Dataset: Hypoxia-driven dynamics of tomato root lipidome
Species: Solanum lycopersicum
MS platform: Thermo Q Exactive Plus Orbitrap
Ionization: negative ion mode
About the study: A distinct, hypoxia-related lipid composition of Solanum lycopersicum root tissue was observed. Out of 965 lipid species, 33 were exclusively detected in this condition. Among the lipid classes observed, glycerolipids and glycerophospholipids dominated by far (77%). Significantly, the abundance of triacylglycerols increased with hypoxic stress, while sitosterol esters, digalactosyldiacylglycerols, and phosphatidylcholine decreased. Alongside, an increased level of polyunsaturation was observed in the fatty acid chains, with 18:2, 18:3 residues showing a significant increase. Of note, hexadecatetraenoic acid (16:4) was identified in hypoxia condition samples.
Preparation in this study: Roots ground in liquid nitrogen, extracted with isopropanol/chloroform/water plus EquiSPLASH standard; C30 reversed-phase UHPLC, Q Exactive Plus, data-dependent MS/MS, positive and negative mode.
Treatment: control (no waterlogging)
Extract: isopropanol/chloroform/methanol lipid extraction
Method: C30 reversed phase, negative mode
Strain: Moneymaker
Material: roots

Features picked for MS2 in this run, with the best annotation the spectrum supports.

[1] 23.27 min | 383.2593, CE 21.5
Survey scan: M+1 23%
79.0214 5
83.9773 6
151.9130 6
163.1125 17 C11H15O-
207.1387 13 C13H19O2-
337.2176 16 C23H29O2- (C2H6O lost)
383.2593 999 C25H35O3- (precursor)
Result: Likely formula C25H36O3 ([M-H]-, ion C25H35O3-). Likely class: Benzene and substituted derivatives.

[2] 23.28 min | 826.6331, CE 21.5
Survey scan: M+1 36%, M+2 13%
158.9741 45
279.2330 288 C18H31O2-
293.2489 999 C19H33O2-
353.3424 307 C23H45O2-
367.3590 92 C24H47O2-
550.3889 52 C28H57NO7P-
826.6337 889 C47H89NO8P- (precursor)
Result: [M-H]- of PE 42:2, C47H90NO8P.

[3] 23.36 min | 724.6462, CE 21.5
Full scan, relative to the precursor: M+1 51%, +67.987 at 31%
70.0524 144
422.4003 50 C27H52NO2-
678.6406 999 C43H84NO4- (CH2O2 lost)
Result: The ion is C44H86NO6-. Likely class: Sphingolipids.

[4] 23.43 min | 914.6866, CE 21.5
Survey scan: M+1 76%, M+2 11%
94.9659 57
279.2330 644 C18H31O2-
367.3582 205 C24H47O2-
592.4365 60
854.6643 999 C49H93NO8P- (C2H4O2 lost)
Result: PC 18:2_24:0, C50H96NO8P, [M+HCOO]-; phosphatidylcholine by its class-specific fragments. Chain lengths come from the fragments; sn-positions and double-bond positions are open.

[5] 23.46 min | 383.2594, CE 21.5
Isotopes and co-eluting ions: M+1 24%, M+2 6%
163.1129 13 C11H15O-
207.1383 14 C13H19O2-
337.2177 13 C23H29O2- (C2H6O lost)
379.7629 7
383.2592 999 C25H35O3- (precursor)
Result: The ion is C25H35O3-.
Chance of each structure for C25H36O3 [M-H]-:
CCOC(c1cc(C)cc(C(C)(C)C)c1O)c1cc(C)cc(C(C)(C)C)c1O: 0.14
other: 0.86

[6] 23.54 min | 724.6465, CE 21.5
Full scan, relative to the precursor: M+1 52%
70.8945 43
678.6407 999 C43H84NO4- (CH2O2 lost)
Result: The ion is C44H86NO6-. Likely class: Sphingolipids.

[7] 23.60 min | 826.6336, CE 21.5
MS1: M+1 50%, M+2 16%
279.2329 999 C18H31O2-
367.3580 261 C24H47O2-
564.4039 72 C29H59NO7P-
826.6337 568 C47H89NO8P- (precursor)
Result: phosphatidylethanolamine; PE 18:2_24:0; C47H90NO8P; [M-H]-.

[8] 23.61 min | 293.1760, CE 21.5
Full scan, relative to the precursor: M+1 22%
63.0675 40
71.0123 81
71.0679 78
71.0720 128
220.1461 66
221.1543 678 C14H21O2- (C3H4O2 lost)
236.1051 999 C13H16O4-•
260.8779 57
293.1762 381 C17H25O4- (precursor)
Result: Likely formula C17H26O4 ([M-H]-, ion C17H25O4-).
Chance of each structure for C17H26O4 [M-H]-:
CC(C)(C)C1=CC(O)(CCC(=O)O)C=C(C(C)(C)C)C1=O: 0.37
CCOC(=O)C1=CC(O)(C(C)(C)C)C(=O)C(C(C)(C)C)=C1: 0.04
(3,5-ditert-butyl-4-hydroxyphenyl) 3-hydroxypropanoate, CC(C)(C)c1cc(OC(=O)CCO)cc(C(C)(C)C)c1O: 0.04
other: 0.55

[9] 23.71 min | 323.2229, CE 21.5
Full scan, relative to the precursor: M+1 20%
91.0537 52
167.0445 55
193.8172 49
219.0533 111
297.9521 47
305.2118 999 C19H29O3- (H2O lost)
317.7756 48
323.2229 541 C19H31O4- (precursor)
Result: The ion is C19H31O4-.

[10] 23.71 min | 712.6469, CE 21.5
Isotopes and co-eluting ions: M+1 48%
74.0732 54
410.4010 41 C26H52NO2-
422.4020 46
666.6405 999 C42H84NO4- (CH2O2 lost)
Result: The ion is C43H86NO6-.

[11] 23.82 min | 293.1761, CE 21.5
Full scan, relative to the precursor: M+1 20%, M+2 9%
71.0122 70
71.0341 103
220.1464 75
221.1542 548 C14H21O2- (C3H4O2 lost)
236.1050 999 C13H16O4-•
260.8781 145
293.1762 405 C17H25O4- (precursor)
Result: Likely formula C17H26O4 ([M-H]-, ion C17H25O4-).
Chance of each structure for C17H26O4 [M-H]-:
CC(C)(C)C1=CC(O)(CCC(=O)O)C=C(C(C)(C)C)C1=O: 0.37
CCOC(=O)C1=CC(O)(C(C)(C)C)C(=O)C(C(C)(C)C)=C1: 0.04
(3,5-ditert-butyl-4-hydroxyphenyl) 3-hydroxypropanoate, CC(C)(C)c1cc(OC(=O)CCO)cc(C(C)(C)C)c1O: 0.04
other: 0.55

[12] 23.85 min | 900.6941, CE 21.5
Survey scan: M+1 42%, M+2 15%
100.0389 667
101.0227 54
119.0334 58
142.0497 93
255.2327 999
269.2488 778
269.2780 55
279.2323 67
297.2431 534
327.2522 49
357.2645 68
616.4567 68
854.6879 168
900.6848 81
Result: Unassigned.

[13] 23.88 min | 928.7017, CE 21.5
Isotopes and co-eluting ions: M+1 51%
279.2329 571 C18H31O2-
293.2486 77 C19H33O2-
381.3733 169 C25H49O2-
868.6800 999 C50H95NO8P- (C2H4O2 lost)
Result: Head-group and chain ions give phosphatidylcholine: PC 18:2_25:0, C51H98NO8P, [M+HCOO]-. Double-bond positions are not determined.

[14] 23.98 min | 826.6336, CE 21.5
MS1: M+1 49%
279.2329 999 C18H31O2-
367.3581 273 C24H47O2-
564.4033 81 C29H59NO7P-
826.6332 539 C47H89NO8P- (precursor)
Result: [M-H]- of PE 18:2_24:0, C47H90NO8P (rule-based lipid annotation). Double-bond positions are not determined.

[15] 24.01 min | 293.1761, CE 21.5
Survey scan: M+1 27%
71.0123 79
112.9841 75
166.8910 54
220.1474 104 C14H20O2-•
221.1544 606 C14H21O2- (C3H4O2 lost)
236.1050 999 C13H16O4-•
260.8781 300
293.1766 513 C17H25O4- (precursor)
Result: Likely formula C17H26O4 ([M-H]-, ion C17H25O4-).
Chance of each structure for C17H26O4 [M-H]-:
CC(C)(C)C1=CC(O)(CCC(=O)O)C=C(C(C)(C)C)C1=O: 0.37
CCOC(=O)C1=CC(O)(C(C)(C)C)C(=O)C(C(C)(C)C)=C1: 0.04
(3,5-ditert-butyl-4-hydroxyphenyl) 3-hydroxypropanoate, CC(C)(C)c1cc(OC(=O)CCO)cc(C(C)(C)C)c1O: 0.04
other: 0.55

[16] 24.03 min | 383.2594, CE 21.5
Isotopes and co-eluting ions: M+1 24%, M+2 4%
159.9633 5
163.1122 19 C11H15O-
207.1386 12 C13H19O2-
219.1378 12
337.2176 8 C23H29O2- (C2H6O lost)
383.2594 999 C25H35O3- (precursor)
Result: The ion is C25H35O3-.

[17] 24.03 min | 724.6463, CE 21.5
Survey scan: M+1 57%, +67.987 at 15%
424.4150 43 C27H54NO2-
436.4155 40 C28H54NO2-
678.6406 999 C43H84NO4- (CH2O2 lost)
Result: The ion is C44H86NO6-. Likely class: Sphingolipids.

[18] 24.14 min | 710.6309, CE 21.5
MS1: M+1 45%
664.6251 999 C42H82NO4- (CH2O2 lost)
Result: The ion is C43H84NO6-.

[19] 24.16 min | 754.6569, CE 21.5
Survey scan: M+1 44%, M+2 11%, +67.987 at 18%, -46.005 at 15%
708.6512 999 C44H86NO5- (CH2O2 lost)
Result: The ion is C45H88NO7-. Likely class: Sphingolipids.

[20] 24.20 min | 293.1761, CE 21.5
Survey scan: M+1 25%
71.0121 81
220.1462 100 C14H20O2-•
221.1541 607 C14H21O2- (C3H4O2 lost)
221.2605 43
236.1050 999 C13H16O4-•
249.1887 40
260.8773 70
293.1762 529 C17H25O4- (precursor)
Result: Likely formula C17H26O4 ([M-H]-, ion C17H25O4-).
Chance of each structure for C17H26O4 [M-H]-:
CC(C)(C)C1=CC(O)(CCC(=O)O)C=C(C(C)(C)C)C1=O: 0.37
CCOC(=O)C1=CC(O)(C(C)(C)C)C(=O)C(C(C)(C)C)=C1: 0.04
(3,5-ditert-butyl-4-hydroxyphenyl) 3-hydroxypropanoate, CC(C)(C)c1cc(OC(=O)CCO)cc(C(C)(C)C)c1O: 0.04
other: 0.55

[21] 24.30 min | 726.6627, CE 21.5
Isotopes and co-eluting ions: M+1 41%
422.3994 40 C27H52NO2-
680.6558 999 C43H86NO4- (CH2O2 lost)
Result: The ion is C44H88NO6-. Likely class: Sphingolipids.

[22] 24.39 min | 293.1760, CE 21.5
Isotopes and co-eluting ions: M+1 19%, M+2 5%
71.0121 78
112.9842 71
220.1458 82
221.1541 641 C14H21O2- (C3H4O2 lost)
236.1050 999 C13H16O4-•
260.8779 191
293.1763 481 C17H25O4- (precursor)
Result: Likely formula C17H26O4 ([M-H]-, ion C17H25O4-).
Chance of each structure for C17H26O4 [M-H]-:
CC(C)(C)C1=CC(O)(CCC(=O)O)C=C(C(C)(C)C)C1=O: 0.37
CCOC(=O)C1=CC(O)(C(C)(C)C)C(=O)C(C(C)(C)C)=C1: 0.04
(3,5-ditert-butyl-4-hydroxyphenyl) 3-hydroxypropanoate, CC(C)(C)c1cc(OC(=O)CCO)cc(C(C)(C)C)c1O: 0.04
other: 0.55

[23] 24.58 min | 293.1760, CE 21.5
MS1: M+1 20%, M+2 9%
71.0123 95
220.1465 100 C14H20O2-•
221.1543 623 C14H21O2- (C3H4O2 lost)
236.1052 999 C13H16O4-•
260.8778 235
293.1765 450 C17H25O4- (precursor)
Result: Likely formula C17H26O4 ([M-H]-, ion C17H25O4-).
Chance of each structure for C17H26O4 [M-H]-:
CC(C)(C)C1=CC(O)(CCC(=O)O)C=C(C(C)(C)C)C1=O: 0.37
CCOC(=O)C1=CC(O)(C(C)(C)C)C(=O)C(C(C)(C)C)=C1: 0.04
(3,5-ditert-butyl-4-hydroxyphenyl) 3-hydroxypropanoate, CC(C)(C)c1cc(OC(=O)CCO)cc(C(C)(C)C)c1O: 0.04
other: 0.55

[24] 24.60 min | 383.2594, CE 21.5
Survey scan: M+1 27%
163.1123 12 C11H15O-
207.1383 12 C13H19O2-
217.8714 6
219.0898 5
337.2164 18 C23H29O2- (C2H6O lost)
383.2592 999 C25H35O3- (precursor)
Result: The ion is C25H35O3-.

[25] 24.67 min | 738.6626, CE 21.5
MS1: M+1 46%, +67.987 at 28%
76.9639 56
450.4349 48
692.6560 999 C44H86NO4- (CH2O2 lost)
Result: The ion is C45H88NO6-. Likely class: Sphingolipids.

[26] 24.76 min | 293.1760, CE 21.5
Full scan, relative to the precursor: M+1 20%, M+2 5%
71.0122 76
220.1458 92
221.1543 622 C14H21O2- (C3H4O2 lost)
236.1050 999 C13H16O4-•
236.1288 49
260.8781 62
293.1761 451 C17H25O4- (precursor)
Result: Likely formula C17H26O4 ([M-H]-, ion C17H25O4-).
Chance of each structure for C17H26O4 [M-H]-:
CC(C)(C)C1=CC(O)(CCC(=O)O)C=C(C(C)(C)C)C1=O: 0.37
CCOC(=O)C1=CC(O)(C(C)(C)C)C(=O)C(C(C)(C)C)=C1: 0.04
(3,5-ditert-butyl-4-hydroxyphenyl) 3-hydroxypropanoate, CC(C)(C)c1cc(OC(=O)CCO)cc(C(C)(C)C)c1O: 0.04
other: 0.55

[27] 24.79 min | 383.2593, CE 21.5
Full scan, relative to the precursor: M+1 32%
163.1126 21 C11H15O-
201.0511 5
207.1405 7
305.8362 6
337.2162 15 C23H29O2- (C2H6O lost)
383.2594 999 C25H35O3- (precursor)
Result: The ion is C25H35O3-.
Chance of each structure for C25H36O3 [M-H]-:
CCOC(c1cc(C)cc(C(C)(C)C)c1O)c1cc(C)cc(C(C)(C)C)c1O: 0.14
other: 0.86

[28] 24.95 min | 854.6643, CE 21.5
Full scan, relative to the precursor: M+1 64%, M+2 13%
94.9659 56
163.0321 29
279.2329 480 C18H31O2-
293.2489 614 C19H33O2-
307.2646 253 C20H35O2-
367.3582 88 C24H47O2-
381.3745 209 C25H49O2-
395.3889 138 C26H51O2-
578.4205 54 C30H61NO7P-
592.4338 41 C31H63NO7P-
854.6645 999 C49H93NO8P- (precursor)
Result: phosphatidylethanolamine; PE 44:2; C49H94NO8P; [M-H]-.

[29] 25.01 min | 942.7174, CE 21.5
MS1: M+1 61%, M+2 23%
98.0806 57
279.2330 688 C18H31O2-
395.3896 216 C26H51O2-
620.4627 48
882.6959 999 C51H97NO8P- (C2H4O2 lost)
Result: PC 18:2_26:0, C52H100NO8P, [M+HCOO]-; phosphatidylcholine by its class-specific fragments. Double-bond positions are not determined.

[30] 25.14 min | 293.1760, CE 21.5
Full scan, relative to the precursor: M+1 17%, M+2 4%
71.0123 82
71.0704 98
220.1466 51
221.1541 572 C14H21O2- (C3H4O2 lost)
236.1051 999 C13H16O4-•
260.8776 121
293.1766 463 C17H25O4- (precursor)
Result: Likely formula C17H26O4 ([M-H]-, ion C17H25O4-).
Chance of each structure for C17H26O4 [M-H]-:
CC(C)(C)C1=CC(O)(CCC(=O)O)C=C(C(C)(C)C)C1=O: 0.37
CCOC(=O)C1=CC(O)(C(C)(C)C)C(=O)C(C(C)(C)C)=C1: 0.04
(3,5-ditert-butyl-4-hydroxyphenyl) 3-hydroxypropanoate, CC(C)(C)c1cc(OC(=O)CCO)cc(C(C)(C)C)c1O: 0.04
other: 0.55

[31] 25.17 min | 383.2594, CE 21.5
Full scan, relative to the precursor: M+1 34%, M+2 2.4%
163.1125 17 C11H15O-
207.1381 12 C13H19O2-
337.2170 15 C23H29O2- (C2H6O lost)
383.2593 999 C25H35O3- (precursor)
Result: Likely formula C25H36O3 ([M-H]-, ion C25H35O3-).

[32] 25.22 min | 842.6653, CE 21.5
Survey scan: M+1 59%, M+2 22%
281.2477 58 C18H33O2-
295.2643 999 C19H35O2-
367.3578 290 C24H47O2-
564.4045 68 C29H59NO7P-
842.6651 726 C48H93NO8P- (precursor)
Result: Likely formula C48H94NO8P ([M-H]-, ion C48H93NO8P-). Likely class: Glycerophospholipids.

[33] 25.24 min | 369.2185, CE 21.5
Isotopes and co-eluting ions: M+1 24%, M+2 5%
79.9538 54
160.0311 58
167.0988 53
233.1654 578 C14H21N2O-
295.1816 999 C19H23N2O- (C3H6O2 lost)
325.1436 58
Result: Tentative composition C22H29N2O3-.
